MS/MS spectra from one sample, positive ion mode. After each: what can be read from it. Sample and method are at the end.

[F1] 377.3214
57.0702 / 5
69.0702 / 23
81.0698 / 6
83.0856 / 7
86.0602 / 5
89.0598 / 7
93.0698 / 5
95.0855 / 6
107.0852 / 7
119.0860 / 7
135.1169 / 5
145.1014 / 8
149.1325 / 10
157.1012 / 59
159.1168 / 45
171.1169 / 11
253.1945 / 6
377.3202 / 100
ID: Composition C28H41+; not identified further. Confidence 0.99. RT 456 s.
Candidates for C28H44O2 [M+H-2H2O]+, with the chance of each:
CC1=C(C=CC2=CCCC3(C)C2CCC3C(C)C=CC(C)C(C)C)CC(O)CC1O 6%
CC(C)C(C)C=CC(C)C1CCC2C3=C(CCC21C)C1(C)CCC(O)CC1(O)C=C3 (in silico) 5%
something else 89%
Peak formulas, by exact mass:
57.0702 C4H9+
69.0702 C5H9+
81.0698 C6H9+
83.0856 C6H11+
93.0698 C7H9+
95.0855 C7H11+
107.0852 C8H11+
119.0860 C9H11+
135.1169 C10H15+
145.1014 C11H13+
149.1325 C11H17+
157.1012 C12H13+
159.1168 C12H15+
171.1169 C13H15+
253.1945 C19H25+
377.3202 C28H41+ (precursor)

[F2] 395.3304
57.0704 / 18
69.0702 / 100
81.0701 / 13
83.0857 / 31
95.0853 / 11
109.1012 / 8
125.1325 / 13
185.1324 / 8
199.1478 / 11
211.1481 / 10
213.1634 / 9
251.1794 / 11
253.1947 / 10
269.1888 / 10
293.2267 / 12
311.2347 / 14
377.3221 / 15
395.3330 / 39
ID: Ion C28H43O+, likely [M+H]+ of C28H42O; structure open. Likely class: Steroids and steroid derivatives. Confidence 0.76. RT 458 s.
Candidates, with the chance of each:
CC(C)C(C)C=CC(C)C1CC=C2C3=C(CCC21C)C1(C)CCC(O)CC1=CC3 as [M+H]+ 22%
Cerevisterol, CC(C)C(C)C=CC(C)C1CCC2C3=CC(O)C4(O)CC(O)CCC4(C)C3CCC21C as [M+H-2H2O]+ 14%
something else 64%
Peak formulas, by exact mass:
57.0704 C4H9+
69.0702 C5H9+
81.0701 C6H9+
83.0857 C6H11+
95.0853 C7H11+
109.1012 C8H13+
125.1325 C9H17+
185.1324 C14H17+
199.1478 C15H19+
211.1481 C16H19+
213.1634 C16H21+
251.1794 C19H23+
253.1947 C19H25+
293.2267 C22H29+
395.3330 C28H43O+ (precursor)

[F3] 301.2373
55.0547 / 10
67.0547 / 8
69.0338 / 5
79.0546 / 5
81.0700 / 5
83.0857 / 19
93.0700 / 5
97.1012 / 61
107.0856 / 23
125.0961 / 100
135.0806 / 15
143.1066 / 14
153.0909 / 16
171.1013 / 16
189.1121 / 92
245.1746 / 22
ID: Ion C17H33O4+, likely [M+H]+ of C17H32O4; structure open. Likely class: Fatty Acyls. Confidence 0.99. RT 460 s.
Candidates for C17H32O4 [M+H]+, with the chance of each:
Dibutyl nonanedioate, CCCCOC(=O)CCCCCCCC(=O)OCCCC 9%
bis(2-methylpropyl) nonanedioate, CC(C)COC(=O)CCCCCCCC(=O)OCC(C)C 4%
something else 87%
Peak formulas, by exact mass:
55.0547 C4H7+
67.0547 C5H7+
69.0338 C4H5O+
79.0546 C6H7+
81.0700 C6H9+
83.0857 C6H11+
93.0700 C7H9+
97.1012 C7H13+
107.0856 C8H11+
125.0961 C8H13O+
135.0806 C9H11O+
143.1066 C8H15O2+
153.0909 C9H13O2+
171.1013 C9H15O3+
189.1121 C9H17O4+
245.1746 C13H25O4+ loss of C4H8

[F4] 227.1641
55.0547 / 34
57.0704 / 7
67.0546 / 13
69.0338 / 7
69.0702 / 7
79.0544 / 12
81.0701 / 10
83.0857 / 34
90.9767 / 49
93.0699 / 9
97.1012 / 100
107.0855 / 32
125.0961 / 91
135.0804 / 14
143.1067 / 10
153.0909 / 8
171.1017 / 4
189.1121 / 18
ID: Composition C13H23O3+; not identified further. Confidence 0.99. RT 461 s.
Candidates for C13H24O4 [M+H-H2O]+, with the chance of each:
9-butoxy-9-oxononanoic acid, CCCCOC(=O)CCCCCCCC(=O)O (in silico) 11%
9-(2-methylpropoxy)-9-oxononanoic acid, CC(C)COC(=O)CCCCCCCC(=O)O (in silico) 4%
something else 85%
Peak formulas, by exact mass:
55.0547 C4H7+
57.0704 C4H9+
67.0546 C5H7+
69.0338 C4H5O+
69.0702 C5H9+
79.0544 C6H7+
81.0701 C6H9+
83.0857 C6H11+
93.0699 C7H9+
97.1012 C7H13+
107.0855 C8H11+
125.0961 C8H13O+
143.1067 C8H15O2+ loss of C5H8O
153.0909 C9H13O2+ loss of C4H10O
171.1017 C9H15O3+ loss of C4H8

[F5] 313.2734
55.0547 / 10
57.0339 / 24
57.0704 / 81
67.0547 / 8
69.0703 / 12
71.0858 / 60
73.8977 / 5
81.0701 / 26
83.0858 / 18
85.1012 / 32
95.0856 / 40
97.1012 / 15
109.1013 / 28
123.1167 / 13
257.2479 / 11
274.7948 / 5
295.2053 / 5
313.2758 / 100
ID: No confident match or formula. RT 467 s.

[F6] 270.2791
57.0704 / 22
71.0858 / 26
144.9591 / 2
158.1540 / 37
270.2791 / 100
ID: Ion C17H36NO+, likely [M+H]+ of C17H35NO; structure open. Confidence 0.97. RT 474 s.
Candidates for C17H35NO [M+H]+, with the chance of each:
N,N-bis(2-ethylhexyl)formamide, CCCCC(CC)CN(C=O)CC(CC)CCCC 28%
N,N-dioctylformamide, CCCCCCCCN(C=O)CCCCCCCC 6%
N-octylnonanamide, CCCCCCCCNC(=O)CCCCCCCC 4%
something else 62%
Peak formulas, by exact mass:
57.0704 C4H9+
71.0858 C5H11+
158.1540 C9H20NO+
270.2791 C17H36NO+ (precursor)

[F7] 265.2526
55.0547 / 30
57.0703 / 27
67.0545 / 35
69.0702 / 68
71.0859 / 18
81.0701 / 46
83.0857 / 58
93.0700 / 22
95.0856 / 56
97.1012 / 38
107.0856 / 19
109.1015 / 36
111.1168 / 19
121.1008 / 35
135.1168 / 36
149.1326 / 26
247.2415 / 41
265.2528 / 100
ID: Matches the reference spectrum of FA 18:1: C18H34O2, ion [M+H-H2O]+. (fatty acid). RT 503 s.
Peak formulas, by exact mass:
55.0547 C4H7+
57.0703 C4H9+
67.0545 C5H7+
69.0702 C5H9+
71.0859 C5H11+
81.0701 C6H9+
83.0857 C6H11+
93.0700 C7H9+
95.0856 C7H11+
97.1012 C7H13+
107.0856 C8H11+
109.1015 C8H13+
111.1168 C8H15+
121.1008 C9H13+
135.1168 C10H15+
149.1326 C11H17+
247.2415 C18H31+ loss of H2O
265.2528 C18H33O+ (precursor)

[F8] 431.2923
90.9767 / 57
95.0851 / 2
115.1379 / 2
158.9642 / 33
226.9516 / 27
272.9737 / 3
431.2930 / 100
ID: No annotation. RT 507 s.

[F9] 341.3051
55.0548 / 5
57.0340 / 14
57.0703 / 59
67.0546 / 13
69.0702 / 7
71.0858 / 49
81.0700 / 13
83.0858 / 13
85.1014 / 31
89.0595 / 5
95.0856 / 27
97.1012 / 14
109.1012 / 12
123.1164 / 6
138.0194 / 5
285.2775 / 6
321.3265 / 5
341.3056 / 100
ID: Composition C21H41O3+; not identified further. Likely class: Glycerolipids. Confidence 1.00. RT 510 s.
Peak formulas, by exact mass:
55.0548 C4H7+
57.0340 C3H5O+
57.0703 C4H9+
67.0546 C5H7+
69.0702 C5H9+
71.0858 C5H11+
81.0700 C6H9+
83.0858 C6H11+
85.1014 C6H13+
95.0856 C7H11+
97.1012 C7H13+
109.1012 C8H13+
123.1164 C9H15+
341.3056 C21H41O3+ (precursor)

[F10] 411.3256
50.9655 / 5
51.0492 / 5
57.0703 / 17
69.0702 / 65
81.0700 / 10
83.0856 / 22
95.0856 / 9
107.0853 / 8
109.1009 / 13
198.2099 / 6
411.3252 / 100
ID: Composition C28H43O2+; not identified further. Likely class: Steroids and steroid derivatives. Confidence 1.00. RT 520 s.
Peak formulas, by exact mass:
57.0703 C4H9+
69.0702 C5H9+
81.0700 C6H9+
83.0856 C6H11+
95.0856 C7H11+
107.0853 C8H11+
109.1009 C8H13+
411.3252 C28H43O2+ (precursor)

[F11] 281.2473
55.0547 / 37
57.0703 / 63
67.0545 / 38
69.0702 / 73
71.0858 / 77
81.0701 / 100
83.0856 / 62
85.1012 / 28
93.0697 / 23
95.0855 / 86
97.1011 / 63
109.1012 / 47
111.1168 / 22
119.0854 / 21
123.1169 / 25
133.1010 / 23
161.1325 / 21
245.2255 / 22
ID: Composition C18H33O2+; not identified further. Likely class: Fatty Acyls. Confidence 1.00. RT 540 s.
Candidates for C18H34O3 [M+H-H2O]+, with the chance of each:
10-Oxooctadecanoic acid, CCCCCCCCC(=O)CCCCCCCCC(=O)O 30%
FA 18:1+1O, CCCCCCCCC1OC1CCCCCCCC(=O)O 3%
something else 67%
Peak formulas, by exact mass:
55.0547 C4H7+
57.0703 C4H9+
67.0545 C5H7+
69.0702 C5H9+
71.0858 C5H11+
81.0701 C6H9+
83.0856 C6H11+
85.1012 C6H13+
93.0697 C7H9+
95.0855 C7H11+
97.1011 C7H13+
109.1012 C8H13+
111.1168 C8H15+
119.0854 C9H11+
123.1169 C9H15+
133.1010 C10H13+
245.2255 C18H29+ loss of 2 H2O

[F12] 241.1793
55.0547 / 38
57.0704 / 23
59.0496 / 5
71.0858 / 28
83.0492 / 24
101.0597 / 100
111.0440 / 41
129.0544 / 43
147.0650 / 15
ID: Composition C14H25O3+; not identified further. Confidence 0.99. RT 546 s.
Candidates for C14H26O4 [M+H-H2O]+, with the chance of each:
Mono(2-ethylhexyl) adipate, CCCCC(CC)COC(=O)CCCCC(=O)O 10%
something else 90%
Peak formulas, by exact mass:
55.0547 C4H7+
57.0704 C4H9+
59.0496 C3H7O+
71.0858 C5H11+
83.0492 C5H7O+
101.0597 C5H9O2+
111.0440 C6H7O2+
129.0544 C6H9O3+

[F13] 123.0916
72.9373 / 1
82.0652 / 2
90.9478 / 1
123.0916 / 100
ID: Composition C7H11N2+; not identified further. Confidence 1.00. RT 707 s.
Peak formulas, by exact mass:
82.0652 C5H8N+ loss of C2H3N
123.0916 C7H11N2+ (precursor)

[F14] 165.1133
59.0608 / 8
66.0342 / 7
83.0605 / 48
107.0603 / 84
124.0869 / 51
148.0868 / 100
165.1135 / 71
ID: Composition C8H13N4+; not identified further. Confidence 1.00. RT 710 s.
Peak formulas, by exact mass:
59.0608 C2H7N2+
66.0342 C4H4N+ loss of C4H9N3
83.0605 C4H7N2+ loss of C4H6N2
107.0603 C6H7N2+ loss of C2H6N2
124.0869 C6H10N3+ loss of C2H3N
148.0868 C8H10N3+ loss of NH3
165.1135 C8H13N4+ (precursor)

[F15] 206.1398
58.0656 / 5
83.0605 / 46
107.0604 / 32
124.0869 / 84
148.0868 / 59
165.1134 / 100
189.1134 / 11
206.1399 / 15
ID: Composition C10H16N5+; not identified further. Confidence 1.00. RT 711 s.
Peak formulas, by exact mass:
58.0656 C3H8N+
83.0605 C4H7N2+
107.0604 C6H7N2+ loss of C4H9N3
124.0869 C6H10N3+ loss of C4H6N2
148.0868 C8H10N3+ loss of C2H6N2
165.1134 C8H13N4+ loss of C2H3N
189.1134 C10H13N4+ loss of NH3
206.1399 C10H16N5+ (precursor)

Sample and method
Source given for the study: environmental samples
Mass spectrometer: Q Exactive
Study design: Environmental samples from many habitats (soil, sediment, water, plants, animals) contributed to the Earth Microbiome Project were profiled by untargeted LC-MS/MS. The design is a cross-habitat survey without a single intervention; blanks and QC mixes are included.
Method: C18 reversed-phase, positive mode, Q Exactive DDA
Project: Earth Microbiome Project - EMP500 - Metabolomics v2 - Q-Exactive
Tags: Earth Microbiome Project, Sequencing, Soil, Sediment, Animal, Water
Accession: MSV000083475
